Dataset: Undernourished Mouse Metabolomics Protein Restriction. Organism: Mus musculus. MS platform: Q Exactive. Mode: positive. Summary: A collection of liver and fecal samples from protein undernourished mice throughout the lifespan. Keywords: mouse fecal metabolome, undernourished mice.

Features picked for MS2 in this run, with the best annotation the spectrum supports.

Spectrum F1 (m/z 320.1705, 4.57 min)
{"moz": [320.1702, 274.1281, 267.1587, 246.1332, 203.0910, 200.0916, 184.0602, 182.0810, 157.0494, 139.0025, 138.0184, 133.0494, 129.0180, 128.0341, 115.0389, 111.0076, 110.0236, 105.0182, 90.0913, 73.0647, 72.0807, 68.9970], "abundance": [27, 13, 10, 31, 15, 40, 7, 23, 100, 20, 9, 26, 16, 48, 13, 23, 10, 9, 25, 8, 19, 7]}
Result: Ion C14H26NO7+, likely [M+H]+ of C14H25NO7; structure open. Class: Carboxylic acids and derivatives. Confidence 0.96.
Peak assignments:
  320.1702 = precursor
  274.1281 = C12H20NO6+ (loss of C2H6O)
  246.1332 = C11H20NO5+ (loss of C3H6O2)
  203.0910 = C9H15O5+ (loss of C5H11NO2)
  200.0916 = C9H14NO4+ (loss of C5H12O3)
  157.0494 = C7H9O4+ (loss of C7H17NO3)
  138.0184 = C6H4NO3+ (loss of C8H22O4)
  133.0494 = C5H9O4+ (loss of C9H17NO3)
  129.0180 = C5H5O4+ (loss of C9H21NO3)
  128.0341 = C5H6NO3+ (loss of C9H20O4)
  115.0389 = C5H7O3+
  111.0076 = C5H3O3+
  110.0236 = C5H4NO2+
  105.0182 = C3H5O4+
  90.0913 = C4H12NO+
  73.0647 = C4H9O+
  72.0807 = C4H10N+
  68.9970 = C3HO2+

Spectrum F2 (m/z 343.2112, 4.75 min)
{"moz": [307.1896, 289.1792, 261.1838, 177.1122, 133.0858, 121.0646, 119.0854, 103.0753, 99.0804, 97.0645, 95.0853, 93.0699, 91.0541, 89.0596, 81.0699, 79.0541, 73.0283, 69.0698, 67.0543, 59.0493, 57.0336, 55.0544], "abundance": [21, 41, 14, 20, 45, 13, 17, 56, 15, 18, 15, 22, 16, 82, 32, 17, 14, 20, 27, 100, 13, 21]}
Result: Composition C18H31O6+; not identified further. Confidence 0.97.
Peak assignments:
  307.1896 = C18H27O4+ (loss of 2 H2O)
  289.1792 = C18H25O3+ (loss of 3 H2O)
  261.1838 = C17H25O2+ (loss of CH6O4)
  177.1122 = C8H17O4+ (loss of C10H14O2)
  133.0858 = C6H13O3+
  121.0646 = C8H9O+
  119.0854 = C9H11+
  103.0753 = C5H11O2+
  99.0804 = C6H11O+
  97.0645 = C6H9O+
  95.0853 = C7H11+
  93.0699 = C7H9+
  91.0541 = C7H7+
  89.0596 = C4H9O2+
  81.0699 = C6H9+
  79.0541 = C6H7+
  73.0283 = C3H5O2+
  69.0698 = C5H9+
  67.0543 = C5H7+
  59.0493 = C3H7O+
  57.0336 = C3H5O+
  55.0544 = C4H7+

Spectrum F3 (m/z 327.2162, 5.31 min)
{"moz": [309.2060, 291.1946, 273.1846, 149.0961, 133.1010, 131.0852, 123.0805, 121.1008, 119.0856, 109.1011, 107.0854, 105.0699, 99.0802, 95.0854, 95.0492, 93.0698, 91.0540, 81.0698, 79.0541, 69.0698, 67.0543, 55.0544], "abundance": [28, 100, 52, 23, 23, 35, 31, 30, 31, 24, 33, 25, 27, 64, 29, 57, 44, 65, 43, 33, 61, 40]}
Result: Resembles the [M+H-H2O]+ spectrum of FA 18:3;O2 (m/z 293.2111); the precursor differs by +H2O2. Ion formula C18H31O5+. Probably two hydroxyls across a double bond; the site is not known. The scaffold is a hypothesis.
Peak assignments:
  309.2060 = C18H29O4+ (loss of H2O)
  149.0961 = C10H13O+ (loss of C8H18O4)
  133.1010 = C10H13+ (loss of C8H18O5)
  131.0852 = C10H11+ (loss of C8H20O5)
  123.0805 = C8H11O+
  121.1008 = C9H13+
  119.0856 = C9H11+
  109.1011 = C8H13+
  107.0854 = C8H11+
  105.0699 = C8H9+
  95.0854 = C7H11+
  95.0492 = C6H7O+
  93.0698 = C7H9+
  91.0540 = C7H7+
  81.0698 = C6H9+
  79.0541 = C6H7+
  69.0698 = C5H9+
  67.0543 = C5H7+
  55.0544 = C4H7+
